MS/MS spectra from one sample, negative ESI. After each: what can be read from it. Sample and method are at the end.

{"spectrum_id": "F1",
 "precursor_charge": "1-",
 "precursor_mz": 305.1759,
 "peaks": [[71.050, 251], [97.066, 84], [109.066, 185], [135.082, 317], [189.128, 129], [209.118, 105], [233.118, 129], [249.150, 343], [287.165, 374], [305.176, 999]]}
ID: C18H25O4-; most likely C18H26O4 as [M-H]-. No structure assigned. Estimated probability 0.95. Energy setting: 27.5.
Annotated peaks: 305.176 C18H25O4- (precursor); 287.165 C18H23O3-; 249.150 C15H21O3-; 233.118 C14H17O3-; 209.118 C12H17O3-; 189.128 C13H17O-; 135.082 C9H11O-; 109.066 C7H9O-; 97.066 C6H9O-; 71.050 C4H7O-
Chance of each structure for C18H26O4 [M-H]-: 0.09 CCC(O)C=CC1C(=O)C=CC1CC=CCCCCC(=O)O; 0.05 CCC(=O)C=CC1=C(CCCCCCCC(=O)O)C(=O)CC1 (in silico); 0.86 other

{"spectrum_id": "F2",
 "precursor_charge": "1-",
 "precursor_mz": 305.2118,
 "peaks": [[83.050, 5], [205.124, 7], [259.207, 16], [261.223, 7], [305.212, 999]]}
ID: The ion is C19H29O3-. Estimated probability 0.99. Energy setting: 27.5.
Annotated peaks: 305.212 C19H29O3- (precursor); 261.223 C18H29O-; 259.207 C18H27O-; 205.124 C13H17O2-; 83.050 C5H7O-

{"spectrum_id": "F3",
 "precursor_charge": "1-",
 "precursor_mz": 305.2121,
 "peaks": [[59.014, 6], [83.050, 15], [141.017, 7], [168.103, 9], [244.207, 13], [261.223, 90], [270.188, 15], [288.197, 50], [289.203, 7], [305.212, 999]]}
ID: The ion is C19H29O3-. Estimated probability 0.96. Energy setting: 27.5.
Annotated peaks: 305.212 C19H29O3- (precursor); 261.223 C18H29O-; 83.050 C5H7O-; 59.014 C2H3O2-

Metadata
Organism listed for the study: Sagittaria trifolia
MS platform: Q Exactive
Dataset: Reference metabolome of Sagittaria trifolia, several tissues, redundant spectra removed
